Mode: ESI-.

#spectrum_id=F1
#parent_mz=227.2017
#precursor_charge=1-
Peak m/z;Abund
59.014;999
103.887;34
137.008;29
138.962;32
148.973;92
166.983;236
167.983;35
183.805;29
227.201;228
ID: Likely formula C14H28O2 ([M-H]-, ion C14H27O2-). Likely class: Fatty Acyls. Confidence 0.94. Elutes at 1172 s. Collision energy 35.
Structure candidates for C14H28O2 [M-H]-, most likely first: Dodecyl acetate, CCCCCCCCCCCCOC(C)=O 0.11 | Myristic acid, CCCCCCCCCCCCCC(=O)O 0.10 | other 0.79
Assigned peaks: 227.201: C14H27O2- (precursor) | 59.014: C2H3O2- (loss of C12H24)

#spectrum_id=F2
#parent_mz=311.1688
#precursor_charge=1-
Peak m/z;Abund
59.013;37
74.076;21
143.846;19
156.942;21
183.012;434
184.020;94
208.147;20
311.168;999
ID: Likely formula C17H28O3S ([M-H]-, ion C17H27O3S-). Likely class: Benzene and substituted derivatives. Confidence 0.96. Elutes at 1173 s. Collision energy 35.
Structure candidates for C17H28O3S [M-H]-, most likely first: 4-undecan-3-ylbenzenesulfonic acid, CCCCCCCCC(CC)c1ccc(S(=O)(=O)O)cc1 0.13 | 4-undecan-6-ylbenzenesulfonic acid, CCCCCC(CCCCC)c1ccc(S(=O)(=O)O)cc1 0.11 | C11-LAS, CCCCCCC(CCCC)c1ccc(S(=O)(=O)O)cc1 0.07 | 4-undecan-2-ylbenzenesulfonic acid, CCCCCCCCCC(C)c1ccc(S(=O)(=O)O)cc1 0.07 | other 0.62
Assigned peaks: 311.168: C17H27O3S- (precursor) | 184.020: C8H8O3S-• | 183.012: C8H7O3S- (loss of C9H20) | 59.013: C2H3O2-

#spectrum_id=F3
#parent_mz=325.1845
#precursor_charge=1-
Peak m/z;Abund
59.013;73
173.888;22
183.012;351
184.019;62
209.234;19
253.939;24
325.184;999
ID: Likely formula C18H30O3S ([M-H]-, ion C18H29O3S-). Likely class: Benzene and substituted derivatives. Confidence 0.96. Elutes at 1175 s. Collision energy 35.
Structure candidates for C18H30O3S [M-H]-, most likely first: 4-dodecan-2-ylbenzenesulfonic acid, CCCCCCCCCCC(C)c1ccc(S(=O)(=O)O)cc1 0.24 | 4-dodecan-3-ylbenzenesulfonic acid, CCCCCCCCCC(CC)c1ccc(S(=O)(=O)O)cc1 0.23 | Dodecylbenzenesulfonic acid, CCCCCCCCCCCCc1ccc(S(=O)(=O)O)cc1 0.05 | other 0.48
Assigned peaks: 325.184: C18H29O3S- (precursor) | 184.019: C8H8O3S-• | 183.012: C8H7O3S- (loss of C10H22) | 59.013: C2H3O2-

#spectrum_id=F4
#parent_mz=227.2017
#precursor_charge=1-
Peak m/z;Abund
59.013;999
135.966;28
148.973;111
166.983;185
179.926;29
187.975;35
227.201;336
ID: Likely formula C14H28O2 ([M-H]-, ion C14H27O2-). Likely class: Fatty Acyls. Confidence 0.94. Elutes at 1177 s. Collision energy 35.
Structure candidates for C14H28O2 [M-H]-, most likely first: Dodecyl acetate, CCCCCCCCCCCCOC(C)=O 0.11 | Myristic acid, CCCCCCCCCCCCCC(=O)O 0.10 | other 0.79
Assigned peaks: 227.201: C14H27O2- (precursor) | 59.013: C2H3O2- (loss of C12H24)

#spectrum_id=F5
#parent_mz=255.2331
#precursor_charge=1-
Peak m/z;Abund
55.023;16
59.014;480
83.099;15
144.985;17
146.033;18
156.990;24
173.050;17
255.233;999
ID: Composition C16H31O2-; not identified further. Confidence 0.95. Elutes at 1178 s. Collision energy 35.
Structure candidates for C16H32O2 [M-H]-, most likely first: tetradecan-2-yl acetate, CCCCCCCCCCCCC(C)OC(C)=O 0.08 | Tetradecyl acetate, CCCCCCCCCCCCCCOC(C)=O 0.06 | tetradecan-6-yl acetate, CCCCCCCCC(CCCCC)OC(C)=O 0.04 | tetradecan-7-yl acetate, CCCCCCCC(CCCCCC)OC(C)=O 0.04 | other 0.78
Assigned peaks: 255.233: C16H31O2- (precursor) | 59.014: C2H3O2- (loss of C14H28)

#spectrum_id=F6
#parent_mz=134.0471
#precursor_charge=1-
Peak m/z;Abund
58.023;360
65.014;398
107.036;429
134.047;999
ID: Composition C5H4N5-; not identified further. Confidence 1.00. Elutes at 1181 s. Collision energy 35.
Assigned peaks: 134.047: C5H4N5- (precursor) | 107.036: C4H3N4- (loss of HCN) | 65.014: C3HN2- (loss of C2H3N3)

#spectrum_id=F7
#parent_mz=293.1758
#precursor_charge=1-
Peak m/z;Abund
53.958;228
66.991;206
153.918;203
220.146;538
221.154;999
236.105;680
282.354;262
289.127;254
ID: Composition C17H25O4-; not identified further. Confidence 1.00. Elutes at 1181 s. Collision energy 35.
Assigned peaks: 236.105: C13H16O4-• | 221.154: C14H21O2- (loss of C3H4O2) | 220.146: C14H20O2-•

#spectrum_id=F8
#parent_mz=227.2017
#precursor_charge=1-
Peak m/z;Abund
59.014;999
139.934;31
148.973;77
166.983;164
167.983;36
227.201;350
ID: Likely formula C14H28O2 ([M-H]-, ion C14H27O2-). Likely class: Fatty Acyls. Confidence 0.94. Elutes at 1183 s. Collision energy 35.
Structure candidates for C14H28O2 [M-H]-, most likely first: Dodecyl acetate, CCCCCCCCCCCCOC(C)=O 0.11 | Myristic acid, CCCCCCCCCCCCCC(=O)O 0.10 | other 0.79
Assigned peaks: 227.201: C14H27O2- (precursor) | 59.014: C2H3O2- (loss of C12H24)

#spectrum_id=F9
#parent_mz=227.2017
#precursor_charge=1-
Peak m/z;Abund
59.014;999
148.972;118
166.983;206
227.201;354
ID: Likely formula C14H28O2 ([M-H]-, ion C14H27O2-). Confidence 0.94. Elutes at 1188 s. Collision energy 35.
Structure candidates for C14H28O2 [M-H]-, most likely first: Dodecyl acetate, CCCCCCCCCCCCOC(C)=O 0.11 | Myristic acid, CCCCCCCCCCCCCC(=O)O 0.10 | other 0.79
Assigned peaks: 227.201: C14H27O2- (precursor) | 59.014: C2H3O2- (loss of C12H24)

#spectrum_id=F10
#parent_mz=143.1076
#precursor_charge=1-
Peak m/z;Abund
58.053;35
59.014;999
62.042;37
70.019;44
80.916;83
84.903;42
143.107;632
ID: Likely formula C8H16O2 ([M-H]-, ion C8H15O2-). Confidence 0.95. Elutes at 1190 s. Collision energy 35.
Structure candidates for C8H16O2 [M-H]-, most likely first: Hexyl acetate, CCCCCCOC(C)=O 0.22 | other 0.78
Assigned peaks: 143.107: C8H15O2- (precursor) | 59.014: C2H3O2- (loss of C6H12)

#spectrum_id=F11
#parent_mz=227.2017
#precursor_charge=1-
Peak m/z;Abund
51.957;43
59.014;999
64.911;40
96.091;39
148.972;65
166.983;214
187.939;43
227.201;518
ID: Likely formula C14H28O2 ([M-H]-, ion C14H27O2-). Confidence 0.94. Elutes at 1193 s. Collision energy 35.
Structure candidates for C14H28O2 [M-H]-, most likely first: Dodecyl acetate, CCCCCCCCCCCCOC(C)=O 0.11 | Myristic acid, CCCCCCCCCCCCCC(=O)O 0.10 | other 0.79
Assigned peaks: 227.201: C14H27O2- (precursor) | 59.014: C2H3O2- (loss of C12H24)

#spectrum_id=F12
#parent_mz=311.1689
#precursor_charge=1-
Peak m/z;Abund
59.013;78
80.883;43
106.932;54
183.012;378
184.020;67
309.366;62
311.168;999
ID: Likely formula C17H28O3S ([M-H]-, ion C17H27O3S-). Likely class: Benzene and substituted derivatives. Confidence 0.94. Elutes at 1195 s. Collision energy 35.
Structure candidates for C17H28O3S [M-H]-, most likely first: 4-undecan-3-ylbenzenesulfonic acid, CCCCCCCCC(CC)c1ccc(S(=O)(=O)O)cc1 0.13 | 4-undecan-6-ylbenzenesulfonic acid, CCCCCC(CCCCC)c1ccc(S(=O)(=O)O)cc1 0.11 | C11-LAS, CCCCCCC(CCCC)c1ccc(S(=O)(=O)O)cc1 0.07 | 4-undecan-2-ylbenzenesulfonic acid, CCCCCCCCCC(C)c1ccc(S(=O)(=O)O)cc1 0.07 | other 0.62
Assigned peaks: 311.168: C17H27O3S- (precursor) | 184.020: C8H8O3S-• | 183.012: C8H7O3S- (loss of C9H20) | 59.013: C2H3O2-

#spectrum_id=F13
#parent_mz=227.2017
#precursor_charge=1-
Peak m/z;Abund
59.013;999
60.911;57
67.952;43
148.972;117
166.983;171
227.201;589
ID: Likely formula C14H28O2 ([M-H]-, ion C14H27O2-). Likely class: Fatty Acyls. Confidence 0.94. Elutes at 1198 s. Collision energy 35.
Structure candidates for C14H28O2 [M-H]-, most likely first: Dodecyl acetate, CCCCCCCCCCCCOC(C)=O 0.11 | Myristic acid, CCCCCCCCCCCCCC(=O)O 0.10 | other 0.79
Assigned peaks: 227.201: C14H27O2- (precursor) | 59.013: C2H3O2- (loss of C12H24)

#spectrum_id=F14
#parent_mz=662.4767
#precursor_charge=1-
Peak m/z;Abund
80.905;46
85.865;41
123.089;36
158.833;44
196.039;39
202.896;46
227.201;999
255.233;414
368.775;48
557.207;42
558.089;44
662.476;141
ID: Lipid: PE 14:0_16:0 (C35H70NO8P, [M-H]-). Elutes at 1199 s. Collision energy 35.
Assigned peaks: 662.476: C35H69NO8P- (precursor) | 255.233: C16H31O2- | 227.201: C14H27O2-

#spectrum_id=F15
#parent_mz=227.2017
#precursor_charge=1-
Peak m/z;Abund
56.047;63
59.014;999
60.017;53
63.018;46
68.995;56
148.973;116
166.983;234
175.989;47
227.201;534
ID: Composition C14H27O2-; not identified further. Likely class: Fatty Acyls. May be an in-source fragment. Confidence 1.00. Elutes at 1203 s. Collision energy 35.
Assigned peaks: 227.201: C14H27O2- (precursor) | 59.014: C2H3O2- (loss of C12H24)

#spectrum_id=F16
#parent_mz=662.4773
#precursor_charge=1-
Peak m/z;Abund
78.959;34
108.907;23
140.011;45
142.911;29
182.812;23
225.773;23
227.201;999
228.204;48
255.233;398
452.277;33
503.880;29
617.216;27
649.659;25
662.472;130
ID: PE 14:0_16:0, C35H70NO8P, [M-H]-; phosphatidylethanolamine by its class-specific fragments. Elutes at 1204 s. Collision energy 35.
Assigned peaks: 662.472: C35H69NO8P- (precursor) | 255.233: C16H31O2- | 227.201: C14H27O2- | 140.011: C2H7NO4P-

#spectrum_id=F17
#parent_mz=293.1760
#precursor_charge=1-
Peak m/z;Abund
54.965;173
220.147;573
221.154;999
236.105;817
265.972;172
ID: Composition C17H25O4-; not identified further. Likely class: Prenol lipids. Confidence 1.00. Elutes at 1204 s. Collision energy 35.
Assigned peaks: 236.105: C13H16O4-• | 221.154: C14H21O2- (loss of C3H4O2) | 220.147: C14H20O2-•

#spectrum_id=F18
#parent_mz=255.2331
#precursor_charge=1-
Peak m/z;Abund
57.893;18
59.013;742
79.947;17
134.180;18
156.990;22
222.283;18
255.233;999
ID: Composition C16H31O2-; not identified further. May be an in-source fragment. Confidence 0.94. Elutes at 1209 s. Collision energy 35.
Assigned peaks: 255.233: C16H31O2- (precursor) | 59.013: C2H3O2- (loss of C14H28)

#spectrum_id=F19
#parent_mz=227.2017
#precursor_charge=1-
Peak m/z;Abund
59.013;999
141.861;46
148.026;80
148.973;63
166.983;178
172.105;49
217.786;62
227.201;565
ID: Composition C14H27O2-; not identified further. May be an in-source fragment. Confidence 1.00. Elutes at 1209 s. Collision energy 35.
Assigned peaks: 227.201: C14H27O2- (precursor) | 59.013: C2H3O2- (loss of C12H24)

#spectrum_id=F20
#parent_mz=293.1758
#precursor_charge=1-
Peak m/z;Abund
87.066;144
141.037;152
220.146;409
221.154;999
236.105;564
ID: Composition C17H25O4-; not identified further. Likely class: Prenol lipids. Confidence 1.00. Elutes at 1209 s. Collision energy 35.
Assigned peaks: 236.105: C13H16O4-• | 221.154: C14H21O2- (loss of C3H4O2) | 220.146: C14H20O2-•

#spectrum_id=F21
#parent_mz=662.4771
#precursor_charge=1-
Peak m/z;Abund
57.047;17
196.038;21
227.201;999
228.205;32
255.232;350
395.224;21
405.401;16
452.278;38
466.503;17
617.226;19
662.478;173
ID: PE 14:0_16:0, C35H70NO8P, [M-H]-; phosphatidylethanolamine by its class-specific fragments. Branching and the place of the chain on the backbone are not determined. Elutes at 1211 s. Collision energy 35.
Assigned peaks: 662.478: C35H69NO8P- (precursor) | 255.232: C16H31O2- | 227.201: C14H27O2-

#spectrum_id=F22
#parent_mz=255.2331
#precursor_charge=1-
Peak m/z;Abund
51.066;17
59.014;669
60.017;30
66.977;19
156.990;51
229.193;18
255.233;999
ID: Composition C16H31O2-; not identified further. May be an in-source fragment. Confidence 1.00. Elutes at 1214 s. Collision energy 35.
Assigned peaks: 255.233: C16H31O2- (precursor) | 59.014: C2H3O2- (loss of C14H28)

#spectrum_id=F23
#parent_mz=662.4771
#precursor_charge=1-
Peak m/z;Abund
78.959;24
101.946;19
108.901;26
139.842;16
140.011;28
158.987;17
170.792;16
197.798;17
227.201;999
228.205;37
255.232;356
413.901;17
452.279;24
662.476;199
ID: Head-group and chain ions give phosphatidylethanolamine: PE 14:0_16:0, C35H70NO8P, [M-H]-. Elutes at 1216 s. Collision energy 35.
Assigned peaks: 662.476: C35H69NO8P- (precursor) | 255.232: C16H31O2- | 227.201: C14H27O2-

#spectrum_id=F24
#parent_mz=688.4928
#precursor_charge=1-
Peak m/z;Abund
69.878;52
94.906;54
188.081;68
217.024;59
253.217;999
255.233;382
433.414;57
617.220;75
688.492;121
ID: Lipid PE 32:1 (C37H72NO8P, [M-H]-); chains and positions are not fixed. Confidence 0.90. Elutes at 1216 s. Collision energy 35.
Assigned peaks: 688.492: C37H71NO8P- (precursor) | 255.233: C16H31O2- | 253.217: C16H29O2-

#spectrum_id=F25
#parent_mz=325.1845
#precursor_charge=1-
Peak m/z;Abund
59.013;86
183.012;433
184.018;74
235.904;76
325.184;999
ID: Likely formula C18H30O3S ([M-H]-, ion C18H29O3S-). Confidence 0.96. Elutes at 1218 s. Collision energy 35.
Structure candidates for C18H30O3S [M-H]-, most likely first: 4-dodecan-3-ylbenzenesulfonic acid, CCCCCCCCCC(CC)c1ccc(S(=O)(=O)O)cc1 0.17 | 4-dodecan-2-ylbenzenesulfonic acid, CCCCCCCCCCC(C)c1ccc(S(=O)(=O)O)cc1 0.11 | Dodecylbenzenesulfonic acid, CCCCCCCCCCCCc1ccc(S(=O)(=O)O)cc1 0.11 | 4-dodecan-4-ylbenzenesulfonic acid, CCCCCCCCC(CCC)c1ccc(S(=O)(=O)O)cc1 0.04 | 4-dodecan-5-ylbenzenesulfonic acid, CCCCCCCC(CCCC)c1ccc(S(=O)(=O)O)cc1 0.03 | other 0.54
Assigned peaks: 325.184: C18H29O3S- (precursor) | 184.018: C8H8O3S-• | 183.012: C8H7O3S- (loss of C10H22) | 59.013: C2H3O2-

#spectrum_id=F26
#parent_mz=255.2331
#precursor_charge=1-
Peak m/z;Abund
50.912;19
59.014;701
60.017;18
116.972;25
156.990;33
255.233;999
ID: Composition C16H31O2-; not identified further. Likely class: Fatty Acyls. May be an in-source fragment. Confidence 1.00. Elutes at 1219 s. Collision energy 35.
Assigned peaks: 255.233: C16H31O2- (precursor) | 59.014: C2H3O2- (loss of C14H28)

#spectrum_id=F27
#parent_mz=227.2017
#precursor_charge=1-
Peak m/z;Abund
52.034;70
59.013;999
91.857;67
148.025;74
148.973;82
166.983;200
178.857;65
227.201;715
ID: Composition C14H27O2-; not identified further. Likely class: Fatty Acyls. May be an in-source fragment. Confidence 1.00. Elutes at 1219 s. Collision energy 35.
Assigned peaks: 227.201: C14H27O2- (precursor) | 59.013: C2H3O2- (loss of C12H24)

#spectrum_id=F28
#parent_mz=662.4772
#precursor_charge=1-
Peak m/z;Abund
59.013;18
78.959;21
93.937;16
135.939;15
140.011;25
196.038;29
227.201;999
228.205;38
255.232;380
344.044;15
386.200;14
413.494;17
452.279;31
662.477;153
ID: Lipid: PE 14:0_16:0 (C35H70NO8P, [M-H]-). Elutes at 1221 s. Collision energy 35.
Assigned peaks: 662.477: C35H69NO8P- (precursor) | 255.232: C16H31O2- | 227.201: C14H27O2-

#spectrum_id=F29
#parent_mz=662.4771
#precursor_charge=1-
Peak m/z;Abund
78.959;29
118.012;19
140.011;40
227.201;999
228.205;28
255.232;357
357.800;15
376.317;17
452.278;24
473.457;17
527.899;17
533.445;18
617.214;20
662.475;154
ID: PE 14:0_16:0, C35H70NO8P, [M-H]-; phosphatidylethanolamine by its class-specific fragments. Elutes at 1226 s. Collision energy 35.
Assigned peaks: 662.475: C35H69NO8P- (precursor) | 255.232: C16H31O2- | 227.201: C14H27O2-

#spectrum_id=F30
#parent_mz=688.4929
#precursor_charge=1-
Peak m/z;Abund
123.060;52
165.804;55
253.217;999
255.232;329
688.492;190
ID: Lipid PE 32:1 (C37H72NO8P, [M-H]-); chains and positions are not fixed. Confidence 0.93. Elutes at 1227 s. Collision energy 35.
Assigned peaks: 688.492: C37H71NO8P- (precursor) | 255.232: C16H31O2- | 253.217: C16H29O2-

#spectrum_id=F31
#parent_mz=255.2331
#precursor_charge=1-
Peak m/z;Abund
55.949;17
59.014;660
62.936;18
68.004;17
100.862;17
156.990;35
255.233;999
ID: Composition C16H31O2-; not identified further. May be an in-source fragment. Confidence 0.95. Elutes at 1230 s. Collision energy 35.
Assigned peaks: 255.233: C16H31O2- (precursor) | 59.014: C2H3O2- (loss of C14H28)

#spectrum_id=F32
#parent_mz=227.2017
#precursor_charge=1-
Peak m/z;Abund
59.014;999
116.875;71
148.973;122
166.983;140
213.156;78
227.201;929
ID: Composition C14H27O2-; not identified further. Likely class: Fatty Acyls. May be an in-source fragment. Confidence 1.00. Elutes at 1230 s. Collision energy 35.
Assigned peaks: 227.201: C14H27O2- (precursor) | 59.014: C2H3O2- (loss of C12H24)

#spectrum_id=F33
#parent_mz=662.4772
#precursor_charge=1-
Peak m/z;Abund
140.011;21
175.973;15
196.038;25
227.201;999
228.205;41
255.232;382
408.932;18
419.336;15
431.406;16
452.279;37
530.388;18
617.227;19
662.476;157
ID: [M-H]- of PE 14:0_16:0, C35H70NO8P (rule-based lipid annotation). Elutes at 1232 s. Collision energy 35.
Assigned peaks: 662.476: C35H69NO8P- (precursor) | 255.232: C16H31O2- | 227.201: C14H27O2-

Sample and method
Source: Vibrio cholerae
Acquired on: Thermo Fusion Orbitrap
Study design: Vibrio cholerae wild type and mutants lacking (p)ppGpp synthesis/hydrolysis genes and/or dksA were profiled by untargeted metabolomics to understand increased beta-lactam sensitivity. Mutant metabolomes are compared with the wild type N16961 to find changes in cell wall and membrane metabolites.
Material: bacterial cells
Strain: N16961 background
Method: hilic neg
Run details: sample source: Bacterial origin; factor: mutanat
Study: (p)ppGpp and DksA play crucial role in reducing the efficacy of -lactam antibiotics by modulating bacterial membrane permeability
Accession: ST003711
